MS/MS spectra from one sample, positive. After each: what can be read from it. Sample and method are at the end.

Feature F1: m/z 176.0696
- top [above 50% of base peak]: 159.0674 [C10H9NO+•], 130.0648 [C9H8N+]
- high [20-50%]: 120.0437 [C7H6NO+]
- mid [5-20%]: 144.0438 [C9H6NO+], 116.0486 [C8H6N+], 74.9307, 102.0156, 90.9035, 121.0454, 128.0458
- low [below 5%]: 106.0372
Assignment: Likely formula C10H9NO2 ([M+H]+, ion C10H10NO2+). Class: Quinolines and derivatives. Confidence 0.94. It comes off at 2.5 min.
Possible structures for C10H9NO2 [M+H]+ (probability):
- 1-hydroxy-2-methylquinolin-4-one, Cc1cc(=O)c2ccccc2n1O: 46%
- none of these: 54%

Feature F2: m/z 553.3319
- top [above 50% of base peak]: 229.1537 [C11H21N2O3+], 212.1018 [C9H14N3O3+]
- high [20-50%]: 553.3372 [C26H45N6O7+ (precursor)], 70.0637, 440.2519 [C25H34N3O4+]
- mid [5-20%]: 183.1488 [C10H19N2O+], 325.1866 [C15H25N4O4+], 309.1439 [C15H21N2O5+], 195.0751 [C9H11N2O3+], 86.0969 [C5H12N+], 167.0793, 126.0547 [C6H8NO2+], 343.1978, 132.0996, 264.1344 [C13H18N3O3+], 267.1349 [C14H15N6+], 213.1067, 155.1532 [C9H19N2+], 220.1462, 405.2192, 185.1590
- low [below 5%]: 320.1954 [C17H26N3O3+]
Assignment: Likely formula C26H44N6O7 ([M+H]+, ion C26H45N6O7+). Class: Polypeptides. Confidence 0.91. It comes off at 2.8 min.

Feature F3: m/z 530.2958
- top [above 50% of base peak]: 229.1541 [C11H21N2O3+]
- high [20-50%]: 155.0810 [C7H11N2O2+]
- mid [5-20%]: 127.0859 [C6H11N2O+], 230.1552, 120.0802 [C8H10N+], 70.0647 [C4H8N+], 302.1472 [C16H20N3O3+], 376.2171 [C15H30N5O6+]
Assignment: Likely formula C27H39N5O6 ([M+H]+, ion C27H40N5O6+). Class: Polypeptides. Confidence 0.98. It comes off at 3.3 min.
Possible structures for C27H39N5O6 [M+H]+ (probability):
- CCC(C)C(NC(=O)C1CCCN1C(=O)C(Cc1ccccc1)NC(=O)C1CCCN1C(=O)CN)C(=O)O: 49%
- CC(C)CC(NC(=O)C1CCCN1C(=O)C(Cc1ccccc1)NC(=O)C1CCCN1C(=O)CN)C(=O)O: 21%
- none of these: 30%

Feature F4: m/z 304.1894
- top [above 50% of base peak]: 286.1800 [C18H24NO2+], 172.0758 [C11H10NO+], 159.0673 [C10H9NO+•], 268.1688 [C18H22NO+]
- high [20-50%]: 202.0855 [C12H12NO2+]
- mid [5-20%]: 183.0670, 173.0791, 304.1909 [C18H26NO3+ (precursor)], 210.0923, 198.0923, 185.0809, 187.0938
- low [below 5%]: 266.1520
Assignment: The ion is C18H26NO3+. Class: Quinolines and derivatives. Confidence 1.00. It comes off at 3.7 min.

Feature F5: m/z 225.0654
- top [above 50% of base peak]: 179.0602 [C12H7N2+]
- mid [5-20%]: 207.0550 [C13H7N2O+], 152.0492 [C11H6N+], 180.0628
Assignment: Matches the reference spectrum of phenazine-1-carboxylic acid. Formula C13H8N2O2, ion [M+H]+, structure O=C(O)c1cccc2nc3ccccc3nc12. Class: Diazanaphthalenes. It comes off at 4.3 min.

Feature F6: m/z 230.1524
- top [above 50% of base peak]: 159.0672 [C10H9NO+•], 230.1537 [C15H20NO+ (precursor)]
- mid [5-20%]: 172.0762
- low [below 5%]: 130.0642 [C9H8N+], 158.0583
Assignment: Likely formula C15H19NO ([M+H]+, ion C15H20NO+). Class: Quinolines and derivatives. Confidence 0.98. It comes off at 4.6 min.
Possible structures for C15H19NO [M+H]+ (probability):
- 2-hexyl-1H-quinolin-4-one, CCCCCCc1cc(=O)c2ccccc2[nH]1 (in silico): 19%
- 2-(2,3-dimethylbutyl)quinoline-4-one, CC(C)C(C)Cc1cc(=O)c2ccccc2[nH]1: 7%
- none of these: 74%

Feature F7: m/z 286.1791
- top [above 50% of base peak]: 172.0749 [C11H10NO+], 286.1801 [C18H24NO2+ (precursor)]
- high [20-50%]: 160.0753 [C10H10NO+]
- mid [5-20%]: 210.0892
Assignment: Likely formula C18H23NO2 ([M+H]+, ion C18H24NO2+). Class: Quinolines and derivatives. Confidence 0.93. It comes off at 4.6 min.

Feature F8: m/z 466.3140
- top [above 50% of base peak]: 337.2522 [C24H33O+], 412.2827 [C26H38NO3+], 319.2426 [C24H31+], 227.1439
- high [20-50%]: 209.1325 [C16H17+], 158.0807 [C7H12NO3+], 213.1622 [C16H21+], 211.1485 [C16H19+], 76.0368, 157.0999 [C12H13+], 338.2584
- mid [5-20%]: 184.0973, 107.0856 [C8H11+], 304.1877, 241.1587 [C17H21O+], 159.1190, 198.1146, 123.0807, 225.1630 [C17H21+], 199.1514, 242.1647, 430.2982
Assignment: C26H43NO6, [M+H]+: glycocholic acid or an isomer (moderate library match). CC(CCC(=O)NCC(=O)O)C1CCC2C3C(O)CC4CC(O)CCC4(C)C3CC(O)C12C. (Lipids and lipid-like molecules > Steroids and steroid derivatives). It comes off at 4.6 min.

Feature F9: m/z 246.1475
- top [above 50% of base peak]: 159.0672 [C10H9NO+•]
- high [20-50%]: 186.0911 [C12H12NO+], 246.1489 [C15H20NO2+ (precursor)], 172.0748 [C11H10NO+], 158.0593 [C10H8NO+]
- mid [5-20%]: 144.0438 [C9H6NO+], 160.0714, 175.0631, 130.0644 [C9H8N+], 200.1081
- low [below 5%]: 162.0547 [C9H8NO2+]
Assignment: Likely formula C15H19NO2 ([M+H]+, ion C15H20NO2+). Class: Quinolines and derivatives. Confidence 0.99. It comes off at 4.7 min.
Possible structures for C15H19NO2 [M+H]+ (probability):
- 2-hexyl-1-hydroxyquinolin-4-one, CCCCCCc1cc(=O)c2ccccc2n1O: 47%
- none of these: 53%

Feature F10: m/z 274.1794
- top [above 50% of base peak]: 159.0674 [C10H9NO+•], 274.1801 [C17H24NO2+ (precursor)]
- high [20-50%]: 186.0910 [C12H12NO+], 172.0749 [C11H10NO+]
- mid [5-20%]: 162.0535 [C9H8NO2+], 158.0591 [C10H8NO+], 144.0440 [C9H6NO+], 175.0610, 160.0727
- low [below 5%]: 173.0806
Assignment: Likely formula C17H23NO2 ([M+H]+, ion C17H24NO2+). Class: Quinolines and derivatives. Confidence 0.99. It comes off at 5.6 min.
Possible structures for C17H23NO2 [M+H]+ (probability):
- 2-n-octyl-4-hydroxyquinoline N-oxide, CCCCCCCCc1cc(O)c2ccccc2[n+]1[O-]: 48%
- 2-heptyl-1-methoxy-4(1H)-quinolinone, CCCCCCCc1cc(=O)c2ccccc2n1OC: 5%
- none of these: 47%

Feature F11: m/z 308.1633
- top [above 50% of base peak]: 308.1643 [C20H22NO2+ (precursor)], 222.0903 [C15H12NO+]
- high [20-50%]: 209.0829 [C14H11NO+•], 210.0896 [C14H12NO+], 250.0852 [C16H12NO2+]
- mid [5-20%]: 252.0985, 223.0949, 234.0920, 183.0663 [C12H9NO+•], 159.0701, 196.0759 [C13H10NO+], 197.0814, 280.1681 [C19H22NO+], 145.0499
- low [below 5%]: 236.1096, 265.1099, 107.0480 [C7H7O+], 261.1440, 180.0800 [C13H10N+], 206.0946 [C15H12N+], 154.0650 [C11H8N+], 172.0770
Assignment: The ion is C20H22NO2+. Confidence 0.95. It comes off at 5.6 min.

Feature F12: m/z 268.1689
- top [above 50% of base peak]: 210.0912 [C14H12NO+], 268.1700 [C18H22NO+ (precursor)]
- high [20-50%]: 159.0675 [C10H9NO+•], 183.0669 [C12H9NO+•], 211.0966, 196.0753 [C13H10NO+], 184.0743 [C12H10NO+]
- mid [5-20%]: 145.0518 [C9H7NO+•], 172.0749 [C11H10NO+], 158.0598 [C10H8NO+], 224.1077, 160.0719, 212.1044
- low [below 5%]: 156.0811 [C11H10N+]
Assignment: Best formula C18H21NO as [M+H]+; not identified further. It comes off at 5.8 min.

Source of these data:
Organism or sample type: Pseudomonas aeruginosa
Mass spectrometer: impact
Time: 72 h
Medium: SCFM1 with 0.5% porcine gastric mucin
Strain: PAO1
Data set: Porcine Gastric Mucin Impacts Pseudomonas aeruginosa Chemotype
